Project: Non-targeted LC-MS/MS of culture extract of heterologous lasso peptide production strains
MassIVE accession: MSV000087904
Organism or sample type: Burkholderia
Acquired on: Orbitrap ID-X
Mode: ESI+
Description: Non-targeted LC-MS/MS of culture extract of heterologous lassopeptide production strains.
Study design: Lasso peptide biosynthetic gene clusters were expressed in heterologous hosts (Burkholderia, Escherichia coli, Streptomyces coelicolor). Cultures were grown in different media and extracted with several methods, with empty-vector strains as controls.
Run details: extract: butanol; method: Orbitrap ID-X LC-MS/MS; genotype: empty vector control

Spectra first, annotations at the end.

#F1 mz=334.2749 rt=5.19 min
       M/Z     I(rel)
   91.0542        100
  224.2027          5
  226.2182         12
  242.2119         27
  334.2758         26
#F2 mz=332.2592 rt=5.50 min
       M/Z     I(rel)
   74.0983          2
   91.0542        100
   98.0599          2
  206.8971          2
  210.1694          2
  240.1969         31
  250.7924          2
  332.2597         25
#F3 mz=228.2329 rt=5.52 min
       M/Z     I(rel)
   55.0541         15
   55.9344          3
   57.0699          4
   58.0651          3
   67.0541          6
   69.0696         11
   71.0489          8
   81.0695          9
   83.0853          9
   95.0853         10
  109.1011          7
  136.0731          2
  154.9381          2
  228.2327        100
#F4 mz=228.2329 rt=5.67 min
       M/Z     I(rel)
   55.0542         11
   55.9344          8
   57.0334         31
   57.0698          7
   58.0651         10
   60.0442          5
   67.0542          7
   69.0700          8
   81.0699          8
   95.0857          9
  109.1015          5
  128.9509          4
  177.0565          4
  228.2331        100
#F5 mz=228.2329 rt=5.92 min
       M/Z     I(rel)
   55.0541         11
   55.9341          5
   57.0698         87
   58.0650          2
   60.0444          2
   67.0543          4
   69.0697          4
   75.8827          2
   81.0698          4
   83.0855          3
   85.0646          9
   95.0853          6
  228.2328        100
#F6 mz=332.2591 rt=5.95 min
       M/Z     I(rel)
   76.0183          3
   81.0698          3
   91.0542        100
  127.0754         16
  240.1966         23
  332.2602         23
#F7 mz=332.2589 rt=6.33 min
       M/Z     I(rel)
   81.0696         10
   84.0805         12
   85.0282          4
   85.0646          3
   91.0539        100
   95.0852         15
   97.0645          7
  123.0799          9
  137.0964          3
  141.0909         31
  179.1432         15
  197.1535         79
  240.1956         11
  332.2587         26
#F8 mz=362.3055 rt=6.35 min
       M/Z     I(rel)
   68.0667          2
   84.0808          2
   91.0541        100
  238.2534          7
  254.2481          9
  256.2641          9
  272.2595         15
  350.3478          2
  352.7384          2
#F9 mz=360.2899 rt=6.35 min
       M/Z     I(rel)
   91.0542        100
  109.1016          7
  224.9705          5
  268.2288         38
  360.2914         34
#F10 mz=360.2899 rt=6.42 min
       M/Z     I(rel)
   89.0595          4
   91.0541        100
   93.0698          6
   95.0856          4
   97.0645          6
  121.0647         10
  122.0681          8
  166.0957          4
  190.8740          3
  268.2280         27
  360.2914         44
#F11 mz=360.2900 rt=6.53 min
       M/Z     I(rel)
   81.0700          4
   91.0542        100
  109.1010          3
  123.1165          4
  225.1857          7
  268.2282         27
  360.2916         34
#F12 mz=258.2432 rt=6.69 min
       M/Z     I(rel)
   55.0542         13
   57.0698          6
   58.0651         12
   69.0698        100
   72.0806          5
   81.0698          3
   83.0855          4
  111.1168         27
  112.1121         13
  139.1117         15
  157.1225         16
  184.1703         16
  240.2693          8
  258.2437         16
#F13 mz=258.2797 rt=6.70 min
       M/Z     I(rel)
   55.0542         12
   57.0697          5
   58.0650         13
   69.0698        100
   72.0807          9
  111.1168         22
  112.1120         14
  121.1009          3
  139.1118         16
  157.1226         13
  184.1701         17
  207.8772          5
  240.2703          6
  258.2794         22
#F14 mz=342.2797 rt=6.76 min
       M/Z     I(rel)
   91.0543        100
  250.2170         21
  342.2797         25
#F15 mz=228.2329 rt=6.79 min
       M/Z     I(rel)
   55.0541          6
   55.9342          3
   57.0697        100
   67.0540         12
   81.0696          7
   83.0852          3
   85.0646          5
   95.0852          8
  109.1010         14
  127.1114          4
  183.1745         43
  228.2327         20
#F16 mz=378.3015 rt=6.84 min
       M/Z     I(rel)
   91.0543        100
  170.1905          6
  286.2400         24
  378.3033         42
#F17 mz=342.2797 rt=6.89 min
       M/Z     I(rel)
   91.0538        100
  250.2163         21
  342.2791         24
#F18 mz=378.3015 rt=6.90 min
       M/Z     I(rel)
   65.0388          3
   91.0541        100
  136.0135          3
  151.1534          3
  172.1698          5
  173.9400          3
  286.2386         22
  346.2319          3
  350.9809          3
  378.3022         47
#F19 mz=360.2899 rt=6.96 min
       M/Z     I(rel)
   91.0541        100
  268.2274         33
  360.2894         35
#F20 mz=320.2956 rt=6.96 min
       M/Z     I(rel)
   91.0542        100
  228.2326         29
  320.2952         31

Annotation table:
F1 (334.2749): Likely formula C21H36NO2 ([M]+, ion C21H36NO2+).
Candidates for C21H36NO2 [M]+, with the chance of each: C[N+](C)(CCCCCCCCCCCC(=O)O)Cc1ccccc1 (in silico) (0.23) | something else (0.77)
F2 (332.2592): Composition C21H34NO2+; not identified further. Estimated probability 1.00.
F3 (228.2329): Likely formula C14H29NO ([M+H]+, ion C14H30NO+).
F4 (228.2329): Composition C14H30NO+; not identified further. Estimated probability 0.99.
Candidates, with the chance of each: 1-aminotetradecan-2-one, CCCCCCCCCCCCC(=O)CN as [M+H]+ (0.16) | CCC(=O)CCCCCCCC[N+](C)(C)C as [M]+ (in silico) (0.07) | CCCCCCCCCC(=O)C[N+](C)(C)C as [M]+ (in silico) (0.04) | something else (0.73)
F5 (228.2329): Composition C14H30NO+; not identified further. Likely class: Fatty Acyls.
F6 (332.2591): Composition C21H34NO2+; not identified further. Likely class: Benzene and substituted derivatives.
F7 (332.2589): Assigned ions: 197.1535 C12H21O2+, 179.1432 C12H19O+, 141.0909 C8H13O2+, 95.0852 C7H11+, 91.0539 C7H7+, 84.0805 C5H10N+. Composition C21H34NO2+; not identified further. Estimated probability 0.98.
F8 (362.3055): Composition C23H40NO2+; not identified further. Estimated probability 0.99.
Candidates for C23H40NO2 [M]+, with the chance of each: C[N+](C)(CCCCCCCCCCCCCC(=O)O)Cc1ccccc1 (0.26) | something else (0.74)
F9 (360.2899): Composition C23H38NO2+; not identified further. Estimated probability 1.00.
F10 (360.2899): Composition C23H38NO2+; not identified further.
F11 (360.2900): Composition C23H38NO2+; not identified further. Likely class: Benzene and substituted derivatives.
F12 (258.2432): Likely formula C15H31NO2 ([M+H]+, ion C15H32NO2+). Likely class: Fatty Acyls. Estimated probability 0.92.
F13 (258.2797): Likely formula C16H35NO ([M+H]+, ion C16H36NO+). Estimated probability 0.95.
F14 (342.2797): Composition C23H36NO+; not identified further.
F15 (228.2329): Composition C14H30NO+; not identified further. Estimated probability 1.00.
F16 (378.3015): Composition C23H40NO3+; not identified further.
F17 (342.2797): Composition C23H36NO+; not identified further. Estimated probability 0.99.
F18 (378.3015): Fragments: 286.2386 C16H32NO3+, 172.1698 C10H22NO+, 91.0541 C7H7+. Composition C23H40NO3+; not identified further. Estimated probability 0.98.
F19 (360.2899): Peaks explained: 268.2274 C16H30NO2+, 91.0541 C7H7+. Composition C23H38NO2+; not identified further. Likely class: Benzene and substituted derivatives. Estimated probability 1.00.
F20 (320.2956): Composition C21H38NO+; not identified further. Likely class: Benzene and substituted derivatives.
Candidates for C21H38NO [M]+, with the chance of each: benzyl-(2-hydroxydodecyl)-dimethylazanium, CCCCCCCCCCC(O)C[N+](C)(C)Cc1ccccc1 (0.18) | benzyl-(12-hydroxydodecyl)-dimethylazanium, C[N+](C)(CCCCCCCCCCCCO)Cc1ccccc1 (0.12) | benzyl-(11-hydroxydodecyl)-dimethylazanium, CC(O)CCCCCCCCCC[N+](C)(C)Cc1ccccc1 (0.05) | something else (0.65)
